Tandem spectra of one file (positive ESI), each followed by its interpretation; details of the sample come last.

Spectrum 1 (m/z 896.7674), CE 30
++++ above 50% of base peak: 599.5026 [C39H67O4+] 109.1014 [C8H13+] 95.0859 [C7H11+] 81.0704 [C6H9+] 67.0548 [C5H7+]
+++ 15-50%: 263.2366 [C18H31O+] 175.1479 [C13H19+] 163.1479 [C12H19+] 161.1323 [C12H17+] 149.1324 [C11H17+] 147.1167 [C11H15+] 137.1324 [C10H17+] 135.1167 [C10H15+] 133.1011 [C10H13+] 123.1169 [C9H15+] 121.1013 [C9H13+] 119.0857 [C9H11+] 107.0858 [C8H11+] 105.0702 [C8H9+] 97.1016 [C7H13+] 93.0703 [C7H9+] 91.0547 [C7H7+] 83.0860 [C6H11+] 79.0547 [C6H7+] 69.0705 [C5H9+]
++ 4-15%: 601.5172 337.2731 245.2260 [C18H29+] 189.1636 [C14H21+] 177.1636 [C13H21+] 151.1480 [C11H19+] 145.1010 [C11H13+] 131.0855 [C10H11+] 111.1170 [C8H15+] 85.1016 [C6H13+] 71.0861 [C5H11+]
Result: triacylglycerol; TG 54:6; C57H98O6; [M+NH4]+. Observed at 0.4 min.

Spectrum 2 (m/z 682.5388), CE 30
++++ above 50% of base peak: 119.0857 [C9H11+]
+++ 15-50%: 337.2731 120.0889
++ 4-15%: 133.1011 [C10H13+] 121.1012 [C9H13+] 109.1014 [C8H13+] 107.0858 [C8H11+] 95.0859 [C7H11+] 93.0703 [C7H9+] 91.0546 [C7H7+] 83.0860 [C6H11+] 81.0704 [C6H9+] 69.0705 [C5H9+] 67.0548 [C5H7+]
+ below 4%: 385.2729 383.3148 171.1166 161.1323 159.1165 157.1009 149.1323 147.1166 145.1010 135.1167 133.0647 131.0855 123.1168 117.0700 105.0702 97.1015 79.0547 57.0705 57.0341 55.0549
Result: Ion C43H72NO5+, likely [M+NH4]+ of C43H68O5; structure open. Class: Glycerolipids. Estimated probability 0.95. Observed at 0.5 min.

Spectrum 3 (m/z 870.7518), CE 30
++++ above 50% of base peak: 573.4868 109.1014 [C8H13+] 95.0859 [C7H11+] 81.0704 [C6H9+] 67.0548 [C5H7+]
+++ 15-50%: 599.5022 575.5024 263.2365 [C18H31O+] 163.1478 [C12H19+] 161.1323 [C12H17+] 149.1323 [C11H17+] 147.1166 [C11H15+] 137.1323 [C10H17+] 135.1167 [C10H15+] 133.1011 [C10H13+] 123.1169 [C9H15+] 121.1012 [C9H13+] 107.0858 [C8H11+] 97.1015 [C7H13+] 93.0703 [C7H9+] 83.0860 [C6H11+] 79.0547 [C6H7+] 69.0705 [C5H9+]
++ 4-15%: 337.2730 245.2259 [C18H29+] 243.2103 [C18H27+] 237.2210 [C16H29O+] 175.1479 [C13H19+] 151.1479 [C11H19+] 119.0856 [C9H11+] 111.1170 [C8H15+] 105.0702 [C8H9+] 99.0807 [C6H11O+] 91.0546 [C7H7+] 85.1016 [C6H13+] 71.0861 [C5H11+]
Result: Level 3: TG 52:5 | C55H96O6 | [M+NH4]+. Sum composition; the individual chains are not resolved. Observed at 0.5 min.

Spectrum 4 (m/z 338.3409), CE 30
++++ above 50% of base peak: 338.3412 [precursor] 135.1167 [C10H15+] 111.1170 [C8H15+] 97.1015 [C7H13+] 95.0859 [C7H11+] 83.0860 [C6H11+] 81.0704 [C6H9+] 71.0861 [C5H11+] 69.0705 [C5H9+] 57.0705 [C4H9+]
+++ 15-50%: 321.3146 303.3041 177.1636 [C13H21+] 163.1479 [C12H19+] 149.1323 [C11H17+] 142.1224 [C8H16NO+] 139.1116 [C9H15O+] 128.1069 [C7H14NO+] 125.1325 [C9H17+] 125.0961 [C8H13O+] 123.1168 [C9H15+] 121.1012 [C9H13+] 114.0915 [C6H12NO+] 111.0807 [C7H11O+] 109.1014 [C8H13+] 107.0858 [C8H11+] 100.0760 [C5H10NO+] 97.0652 [C6H9O+] 93.0703 [C7H9+] 85.1016 [C6H13+] 67.0548 [C5H7+] 55.0549 [C4H7+]
++ 4-15%: 156.1381 [C9H18NO+] 153.1272 [C10H17O+] 137.1323 [C10H17+] 86.0605 [C4H8NO+]
Result: The ion is C22H44NO+. Class: Fatty Acyls. May be an in-source fragment. Estimated probability 1.00. Observed at 0.5 min.

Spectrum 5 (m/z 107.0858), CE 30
++++ above 50% of base peak: 107.0858 [precursor] 91.0547 [C7H7+]
+++ 15-50%: 105.0702
++ 4-15%: 79.0548 [C6H7+] 65.0392 [C5H5+]
+ below 4%: 92.0625
Result: The ion is C8H11+. Estimated probability 1.00. Observed at 0.5 min.
Possible structures for C8H12O [M+H-H2O]+ (probability): 2,5-dimethylcyclohexa-2,4-dien-1-ol, CC1=CC=C(C)C(O)C1: 7% | 1,5-dimethylcyclohexa-2,4-dien-1-ol, CC1=CC=CC(C)(O)C1: 6% | 1,4-dimethylcyclohexa-2,4-dien-1-ol, CC1=CCC(C)(O)C=C1: 5% | not listed: 82%

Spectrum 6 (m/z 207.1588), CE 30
++++ above 50% of base peak: 89.0602 [C4H9O2+]
+++ 15-50%: 101.0964 [C6H13O+] 57.0705 [C4H9+]
++ 4-15%: 151.0963 [C6H15O4+] 133.0859 [C6H13O3+] 83.0860 [C6H11+] 55.0549 [C4H7+]
+ below 4%: 145.1222 130.0863 73.0654
Result: The ion is C10H23O4+. Estimated probability 1.00. Observed at 0.5 min.

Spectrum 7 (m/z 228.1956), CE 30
++++ above 50% of base peak: 175.1480 [C13H19+] 109.1014 [C8H13+] 95.0859 [C7H11+]
+++ 15-50%: 193.1585 [C13H21O+] 133.1011 [C10H13+] 119.0856 [C9H11+] 97.1016 [C7H13+] 83.0860 [C6H11+] 81.0704 [C6H9+] 69.0705 [C5H9+] 67.0548 [C5H7+]
++ 4-15%: 228.1939 [precursor] 211.1690 [C13H23O2+] 210.1850 [C13H24NO+] 151.1480 [C11H19+] 151.1117 [C10H15O+] 149.1324 [C11H17+] 147.1166 [C11H15+] 137.0960 135.1168 [C10H15+] 123.1169 [C9H15+] 123.0805 [C8H11O+] 121.1013 [C9H13+] 111.1171 [C8H15+] 111.0807 [C7H11O+] 107.0858 [C8H11+] 105.0701 [C8H9+] 97.0652 [C6H9O+] 93.0703 [C7H9+] 85.0652 [C5H9O+] 71.0497 [C4H7O+] 55.0549 [C4H7+]
+ below 4%: 165.1637 125.0961 99.0808 91.0546
Result: The ion is C13H26NO2+. Class: Fatty Acyls. Estimated probability 1.00. Observed at 0.5 min.

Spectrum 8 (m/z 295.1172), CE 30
++++ above 50% of base peak: 133.0648 [C9H9O+]
++ 4-15%: 151.0752 [C9H11O2+] 127.0390 [C6H7O3+] 97.0288 [C5H5O2+]
+ below 4%: 107.0858 99.0444 85.0289
Result: The ion is C15H19O6+. Estimated probability 1.00. Observed at 0.6 min.

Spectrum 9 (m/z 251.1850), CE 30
++++ above 50% of base peak: 89.0602 [C4H9O2+] 59.0498 [C3H7O+]
+++ 15-50%: 133.0859 [C6H13O3+]
++ 4-15%: 145.1221 [C8H17O2+] 117.0912 [C6H13O2+] 101.0964 [C6H13O+] 83.0861 [C6H11+] 57.0706 [C4H9+] 57.0342 [C3H5O+] 55.0549 [C4H7+]
+ below 4%: 130.0865 107.0704 73.0654
Result: Ion C12H27O5+, likely [M+H]+ of C12H26O5; structure open. Estimated probability 0.98. Observed at 0.6 min.
Possible structures for C12H26O5 [M+H]+ (probability): Tetraethyleneglycol monobutyl ether, CCCCOCCOCCOCCOCCO: 24% | not listed: 76%

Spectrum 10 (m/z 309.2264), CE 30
++++ above 50% of base peak: 59.0499 [C3H7O+]
+++ 15-50%: 117.0912 [C6H13O2+]
++ 4-15%: 57.0342 [C3H5O+]
+ below 4%: 292.1075 115.0755 99.0808 95.0859 81.0703
Result: Ion C15H33O6+, likely [M+H]+ of C15H32O6; structure open. Class: Organooxygen compounds. Estimated probability 0.98. Observed at 0.6 min.
Possible structures for C15H32O6 [M+H]+ (probability): PPG (5), CC(O)COC(C)COC(C)COC(C)COC(C)CO: 28% | CC(O)COCC(C)OC(C)COCC(C)OC(C)CO: 8% | CC(O)COC(C)COCC(C)OCC(C)OCC(C)O: 4% | OCCCOCCCOCCCOCCCOCCCO: 3% | not listed: 57%

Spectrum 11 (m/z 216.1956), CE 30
++++ above 50% of base peak: 163.1480 [C12H19+]
+++ 15-50%: 198.1850 [C12H24NO+] 181.1585 [C12H21O+] 125.0962 121.1013 [C9H13+] 111.0807 [C7H11O+] 107.0858 [C8H11+] 97.1016 [C7H13+] 97.0652 [C6H9O+] 95.0860 [C7H11+] 83.0861 [C6H11+] 81.0704 [C6H9+] 69.0705 [C5H9+]
++ 4-15%: 216.1955 [precursor] 139.1480 [C10H19+] 139.1118 [C9H15O+] 135.1168 [C10H15+] 128.1070 [C7H14NO+] 123.1169 [C9H15+] 114.0916 [C6H12NO+] 111.1170 [C8H15+] 109.1014 [C8H13+] 100.0760 [C5H10NO+] 93.0704 [C7H9+] 85.1017 [C6H13+] 85.0653 [C5H9O+] 71.0862 [C5H11+] 71.0498 [C4H7O+] 67.0549 [C5H7+] 57.0706 [C4H9+] 55.0549 [C4H7+]
+ below 4%: 115.0756 101.0601 99.0808 86.0605 83.0497
Result: The ion is C12H26NO2+. Estimated probability 1.00. Observed at 0.6 min.

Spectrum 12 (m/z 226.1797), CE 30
++++ above 50% of base peak: 226.1798 [precursor] 180.1744 [C12H22N+] 163.1479 [C12H19+]
+++ 15-50%: 208.1693 [C13H22NO+] 198.1850 181.1584 [C12H21O+] 121.1012 [C9H13+] 107.0858 [C8H11+] 97.1015 [C7H13+] 95.0859 [C7H11+] 83.0860 [C6H11+] 81.0704 [C6H9+]
++ 4-15%: 209.1529 190.1590 [C13H20N+] 173.1322 [C13H17+] 138.1276 [C9H16N+] 135.1168 [C10H15+] 131.0856 [C10H11+] 125.0961 [C8H13O+] 124.1122 [C8H14N+] 123.1169 [C9H15+] 114.0915 [C6H12NO+] 111.0806 [C7H11O+] 110.0966 [C7H12N+] 109.1014 [C8H13+] 100.0760 [C5H10NO+] 97.0652 [C6H9O+] 93.0702 [C7H9+] 71.0860 69.0705 67.0548 57.0705
+ below 4%: 149.1323 [C11H17+] 91.0546 [C7H7+] 85.0653 [C5H9O+] 55.0548
Result: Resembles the [M+H-H2O]+ spectrum of Brassylic acid (O=C(O)CCCCCCCCCCCC(=O)O, m/z 227.1642); the precursor differs by +HN -O. Ion formula C13H24NO2+. The formula is firmer than the structure. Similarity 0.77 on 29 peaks. Observed at 0.6 min.

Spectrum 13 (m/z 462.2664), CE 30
++++ above 50% of base peak: 462.2667 [precursor] 337.2521 [C24H33O+] 319.2417 [C24H31+] 227.1429 [C16H19O+] 126.0220 [C2H8NO3S+]
+++ 15-50%: 227.1791 [C17H23+] 213.1636 [C16H21+] 209.1323 [C16H17+] 208.0637 [C7H14NO4S+] 199.1479 [C15H19+] 185.1323 [C14H17+] 161.1324 [C12H17+] 159.1167 [C12H15+]
++ 4-15%: 309.2569 295.2418 [C22H31+] 241.1948 [C18H25+] 241.1583 [C17H21O+] 237.1635 [C18H21+] 229.1583 [C16H21O+] 225.1636 [C17H21+] 223.1479 [C17H19+] 211.1480 [C16H19+] 183.1169 [C14H15+] 175.1480 [C13H19+] 173.1324 [C13H17+] 171.1167 [C13H15+] 157.1011 [C12H13+] 147.1166 [C11H15+] 145.1011 [C11H13+] 135.1168 [C10H15+] 133.1012 [C10H13+] 131.0856 [C10H11+] 121.1013 [C9H13+] 107.0858 [C8H11+] 105.0702 [C8H9+] 85.0653 [C5H9O+]
Result: Tentative composition C26H40NO4S+. Estimated probability 0.64. Observed at 0.6 min.

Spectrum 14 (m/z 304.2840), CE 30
++++ above 50% of base peak: 304.2842 [precursor]
+++ 15-50%: 256.2634 [C16H34NO+] 212.2372 [C14H30N+] 122.0814 [C4H12NO3+]
++ 4-15%: 91.0547 [C7H7+] 74.0607 [C3H8NO+] 58.0658 [C3H8N+]
+ below 4%: 286.2738 [C17H36NO2+] 242.2478 118.0865 [C5H12NO2+] 88.0762 [C4H10NO+] 86.0605 [C4H8NO+] 85.1017 [C6H13+] 71.0862 [C5H11+] 57.0706 [C4H9+] 56.0502 [C3H6N+]
Result: The ion is C17H38NO3+. Class: Organonitrogen compounds. Estimated probability 0.95. Observed at 0.6 min.

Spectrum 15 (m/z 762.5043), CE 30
++++ above 50% of base peak: 621.4848 [C39H66NaO4+] 164.0081 [C2H8NNaO4P+] 120.9662
+++ 15-50%: 599.5022 [C37H68NaO4+] 313.2732 131.0855 [C10H11+] 121.1012 [C9H13+] 119.0856 [C9H11+] 95.0859 [C7H11+] 93.0703 [C7H9+] 91.0546 [C7H7+] 81.0704 [C6H9+] 67.0548 [C5H7+]
++ 4-15%: 463.2213 [C23H37NaO6P+] 311.2575 237.2209 [C16H29O+] 159.1167 [C12H15+] 147.1167 [C11H15+] 145.9975 [C2H6NNaO3P+] 145.1010 [C11H13+] 143.0854 [C11H11+] 135.1168 [C10H15+] 133.1011 [C10H13+] 129.0698 [C10H9+] 123.1169 [C9H15+] 117.0700 [C9H9+] 109.1014 [C8H13+] 107.0858 [C8H11+] 105.0701 [C8H9+] 97.1016 [C7H13+] 83.0860 [C6H11+] 79.0547 [C6H7+] 71.0861 [C5H11+] 69.0705 [C5H9+] 57.0705 [C4H9+] 55.0549 [C4H7+]
Result: Lipid PE 36:4 (C41H74NO8P, [M+Na]+); chains and positions are not fixed. Another ion of the same compound would help confirm this. Estimated probability 0.92. Observed at 0.7 min.

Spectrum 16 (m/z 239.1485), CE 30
++++ above 50% of base peak: 89.0602 [C4H9O2+]
+++ 15-50%: 133.0859 [C6H13O3+]
+ below 4%: 177.1119 130.0863
Result: The ion is C10H23O6+. Estimated probability 1.00. Observed at 0.9 min.

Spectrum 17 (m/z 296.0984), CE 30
++++ above 50% of base peak: 136.0617 [C5H6N5+]
++ 4-15%: 218.2112
+ below 4%: 145.0316 61.0113
Result: Ion C11H14N5O5+, likely [M+H]+ of C11H13N5O5; structure open. Estimated probability 0.96. Observed at 1.2 min.
Possible structures for C11H13N5O5 [M+H]+ (probability): Nc1ncnc2c1ncn2C1OC(COC=O)C(O)C1O: 36% | not listed: 64%

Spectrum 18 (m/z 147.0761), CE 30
++++ above 50% of base peak: 102.0553 [C4H8NO2+] 88.0398 [C3H6NO2+]
+++ 15-50%: 123.9643 87.0558 [C3H7N2O+]
++ 4-15%: 147.0762 [precursor] 130.0499 [C5H8NO3+] 105.9539 64.9277 60.0450 [C2H6NO+]
+ below 4%: 77.0373
Result: Asparagine methyl ester, C5H10N2O3, [M+H]+, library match (level 2). SMILES COC(=O)C(N)CC(N)=O. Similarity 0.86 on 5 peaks. Observed at 2.0 min.

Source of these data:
Source: Mus musculus
Instrument: Thermo Q Exactive HF-X Orbitrap
Material: Liver
Extract: acetonitrile/methanol/water 4/4/2
Treatment: fasting 18 h
Genotype: hepatic Pptc7 knockout
Method: HILIC positive mode
Sample: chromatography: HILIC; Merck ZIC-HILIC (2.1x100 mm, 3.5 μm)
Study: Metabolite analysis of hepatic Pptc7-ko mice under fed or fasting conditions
